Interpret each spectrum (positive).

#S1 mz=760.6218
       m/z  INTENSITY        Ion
   86.0976          2
  124.9999          6 C2H6O4P+
  184.0726        100 C5H15NO4P+
  185.0758         53
  186.0775         26
  758.1444          9
Assignment: Lipid: PC O-35:1 (C43H86NO7P, [M+H]+). RT = 378 s

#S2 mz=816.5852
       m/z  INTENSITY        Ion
  184.0727         17 C5H15NO4P+
  550.3229          1
  756.5435          2
  757.5073          1
  758.5638         25 C46H79O6P+•
  813.9843          1
  816.5847        100 precursor
Assignment: [M+H]+ of PC O-40:8, C48H82NO7P (rule-based lipid annotation). RT = 394 s

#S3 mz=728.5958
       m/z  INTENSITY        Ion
  252.2695          2
  264.2672         37 C18H34N+
  282.2782          3
  518.5259          2
  530.5256         12 C36H68NO+
  532.5444          2
  548.5369         49 C36H70NO2+
  566.5449          7
  587.5325         10
  710.5883        100 C42H80NO7+ (H2O lost)
  728.5985         50 precursor
Assignment: C42H82NO8+; most likely C42H81NO8 as [M+H]+. No structure assigned. RT = 405 s

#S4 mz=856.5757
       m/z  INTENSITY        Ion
  184.0756          2 C12H10NO+
  651.5257          1
  673.5115         14
  797.5064         15 C45H75NaO8P+ (C3H9N lost)
  798.6017          1
  811.5959          3
  856.5793        100 precursor
Assignment: C48H84NNaO8P+; most likely C48H84NO8P as [M+Na]+. No structure assigned. RT = 410 s

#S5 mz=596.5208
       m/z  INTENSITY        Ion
   57.0726          2
  165.1275          4
  221.1158          2
  249.1855          6 C16H25O2+
  277.1790         16 C17H25O3+
  299.2584          4 C18H35O3+
  337.2755          2
  463.4113         14 C30H55O3+
  519.4741        100 C34H63O3+ (C2H7NO2 lost)
  529.4584          9 C35H61O3+ (CH9NO2 lost)
  547.4704         60 C35H63O4+ (CH7NO lost)
  561.4883          3
  579.4950         73 C36H67O5+ (NH3 lost)
  596.5222         98 precursor
Assignment: Best ion formula, uncertain: C36H70NO5+. RT = 433 s

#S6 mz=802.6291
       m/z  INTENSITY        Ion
  184.0730         14 C5H15NO4P+
  185.0755          1
  282.2786          1
  604.6069          1
  622.6096          9 C40H80NO3+
  640.6216         18 C40H82NO4+
  759.5267          1
  802.6326        100 precursor
Assignment: Lipid: PC 37:1 (C45H88NO8P, [M+H]+). RT = 455 s

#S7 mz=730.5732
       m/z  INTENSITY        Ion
  184.0678          1
  184.0747          1
  265.2512          1 C18H33O+
  294.3058          2
  307.2950          1
  311.2585          2
  339.2881         34 C21H39O3+
  340.1394          1
  367.3228          2
  392.2901         21 C20H43NO4P+
  420.3238          3
  462.3023          3
  466.3217          1
  589.5493         19
  712.5515          2
  730.5678        100 precursor
Assignment: Tentative: PE O-36:2 (C41H80NO7P, [M+H]+). RT = 462 s

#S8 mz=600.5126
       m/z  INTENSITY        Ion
   89.0621          7
  133.0863         18
  177.1109         11
  221.1408          5
  309.2788          6 C20H37O2+
  327.2524         14 C19H35O4+
  355.2792         30
  371.2211          4
  383.3153        100 C23H43O4+
  411.3419         13
  415.2510         93
  439.3762         62 C27H51O4+
  467.4059         19
  495.4310          5
  495.4478          6
  565.5287          6
  583.4445         21
  600.5195         95 precursor
Assignment: Best ion formula, uncertain: C35H70NO6+. RT = 467 s

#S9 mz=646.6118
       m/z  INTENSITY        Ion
  262.2520         15 C18H32N+
  264.2687         24 C18H34N+
  280.2639          2
  282.2791          4
  598.5893          2
  610.5889         10 C42H76NO+ (2 H2O lost)
  628.6004        100 C42H78NO2+ (H2O lost)
  646.6094         30 precursor
Assignment: Composition C42H80NO3+; not identified further. RT = 485 s

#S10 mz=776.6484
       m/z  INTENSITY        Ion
  125.0009          1
  184.0732         17 C5H15NO4P+
  591.3535          1
  635.5988          1 C41H79O4+
  716.4545          1
  776.6470        100 precursor
Assignment: ether phosphatidylcholine; PC O-36:0; C44H90NO7P; [M+H]+. RT = 495 s

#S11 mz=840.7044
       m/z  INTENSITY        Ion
  285.2230          1 C20H29O+
  339.2902          1 C21H39O3+
  495.4387          3 C31H59O4+
  519.4401          5 C33H59O4+
  521.4552         18 C33H61O4+
  541.4238          3 C35H57O4+
  543.4428          3 C35H59O4+
  545.4522          2
  567.4385          4 C37H59O4+
  569.4572          2 C37H61O4+
  573.4869          4 C37H65O4+
  575.5009         11 C37H67O4+
  595.4672          2
  597.4827          2
  601.5169          1 C39H69O4+
  623.5031          4 C41H67O4+
  823.6732          7
  840.7034        100 precursor
Assignment: Composition C53H94NO6+; not identified further. RT = 579 s

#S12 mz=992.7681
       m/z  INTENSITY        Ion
  203.1782          1  C15H23+
  269.2249          1  C20H29+
  287.2356          1
  293.2237          1
  311.2362          1
  337.2714          1
  361.2726          2 C23H37O3+
  385.2727          2 C25H37O3+
  645.4835          1
  647.4990         30 C43H67O4+
  649.5146          1
  669.4823          1
  671.4984         16
  673.5139          1
  695.4993          3 C47H67O4+
  975.7344          6
  989.5893          1
  992.7607        100 precursor
Assignment: Formula only (level 4): ion C65H102NO6+; adduct uncertain. RT = 588 s

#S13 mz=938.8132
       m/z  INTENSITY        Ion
   88.1137         30
  339.2892         16 C21H39O3+
  575.5020          7 C37H67O4+
  599.4958          3
  603.5344         24 C39H71O4+
  615.4984         12 C39H67O5+
  617.5116         17 C39H69O5+
  619.5224          4
  623.4963         29
  625.5162        100 C41H69O4+
  627.5322         92 C41H71O4+
  639.4955          5 C41H67O5+
  651.5278          4
  921.7477         36
Assignment: Composition C60H108NO6+; not identified further. RT = 595 s

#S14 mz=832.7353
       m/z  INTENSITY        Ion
  533.4524          4
  535.4697         22 C34H63O4+
  537.4850          4 C34H65O4+
  545.4515          1
  547.4680          5 C35H63O4+
  549.4852          2 C35H65O4+
  559.4697         11 C36H63O4+
  561.4853         16 C36H65O4+
  563.4995          2 C36H67O4+
  573.4849         18 C37H65O4+
  575.4990         10
  577.5111          1
  587.5014          5 C38H67O4+
  589.5148          1
  601.5126          3
  797.7007          1 C52H93O5+ (H2O + NH3 lost)
  815.7052          5
  832.7343        100 precursor
Assignment: Composition C52H98NO6+; not identified further. RT = 602 s

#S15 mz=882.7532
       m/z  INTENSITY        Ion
  299.2537          1
  311.2338          1
  313.2717          1 C19H37O3+
  339.2869          1 C21H39O3+
  537.4834         15
  561.4834          6
  563.4971         10
  575.5016          3 C37H67O4+
  577.5145          9
  583.4672          3
  585.4869          1 C38H65O4+
  597.4824          1
  609.4800          7
  623.4999          5 C41H67O4+
  625.5092          2 C40H67NO4+•
  864.8140          1
  865.7190          7
  882.7469        100 precursor
Assignment: Formula only (level 4): ion C56H100NO6+; adduct uncertain. RT = 605 s

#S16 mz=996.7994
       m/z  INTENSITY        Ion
  311.2394          1
  339.2886          1 C21H39O3+
  623.4981          1
  649.5155         14 C43H69O4+
  651.5312         16 C43H71O4+
  653.5444          1
  671.4958          1
  673.5104          1
  675.5302          1 C45H71O4+
  697.5173          3 C47H69O4+
  951.7356          1
  961.7592          1
  979.7705          4 C65H103O6+ (NH3 lost)
  993.6155          1
  996.7954        100 precursor
Assignment: Lipid: TG 62:12 (C65H102O6, [M+NH4]+). RT = 608 s

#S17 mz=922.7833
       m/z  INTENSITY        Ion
  203.1795          5  C15H23+
  269.2263          7  C20H29+
  287.2368         10 C20H31O+
  313.2567          7
  337.2732          9 C21H37O3+
  339.2883         11 C21H39O3+
  575.4995         33 C37H67O4+
  577.5153          7 C37H69O4+
  599.5002          8 C39H67O4+
  601.5140         65
  603.5291         26
  623.4991         38 C41H67O4+
  625.5143         41
  649.5146         30 C43H69O4+
  887.7435          6 C59H99O5+ (H2O + NH3 lost)
  905.7521         55
  919.8356          4
  922.7774        100 precursor
Assignment: Formula only (level 4): ion C59H104NO6+; adduct uncertain. RT = 610 s

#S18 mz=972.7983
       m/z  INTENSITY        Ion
  203.1789          1
  269.2264          1
  271.2412          1  C20H31+
  287.2365          1
  293.2262          1
  311.2372          1 C22H31O+
  313.2515          1 C22H33O+
  339.2886          5 C21H39O3+
  623.4985          2
  625.5150         14 C41H69O4+
  627.5314         19 C41H71O4+
  649.5152         13 C43H69O4+
  651.5309         12 C43H71O4+
  653.5463          1 C43H73O4+
  673.5139          5
  699.5309          2 C47H71O4+
  955.7714          8 C63H103O6+ (NH3 lost)
  972.7933        100 precursor
Assignment: [M+NH4]+ of TG 60:10, C63H102O6 (rule-based lipid annotation). RT = 613 s

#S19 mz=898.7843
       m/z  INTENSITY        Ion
  261.2206          5 C18H29O+
  263.2360          5 C18H31O+
  337.2722          4 C21H37O3+
  339.2882          7 C21H39O3+
  552.5025          5 C34H66NO4+
  553.5066          5
  575.4996         26 C37H67O4+
  577.5154         15 C37H69O4+
  597.4829          7
  599.4976         71
  601.5127         77
  603.5283         43
  625.5136         26
  627.5308          4 C41H71O4+
  863.7416         11
  881.7504         67
  895.9060          4
  898.7755        100 precursor
Assignment: Formula only (level 4): ion C57H104NO6+; adduct uncertain. RT = 615 s

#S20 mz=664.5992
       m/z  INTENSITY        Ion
  147.1158          2
  161.1320          3
  243.2099          2
  367.3355         12  C27H43+
  369.3508        100  C27H45+
  664.6010         21 precursor
Assignment: Fragments are those of a cholesteryl ester. Mass fits CE 18:3, C45H74O2, as [M+NH4]+. RT = 627 s

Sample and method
Organism or sample type: Rattus norvegicus
Treatment: untrained control
Sex: Male
Method: RP LC-QTOF
Time: 4 week of age
Strain: low capacity runner (LCR)
Material: plasma
Dataset: Metabolomics Workbench ST000759 - GNPS - Age and exercise effect on metabolomics in rats
Keywords: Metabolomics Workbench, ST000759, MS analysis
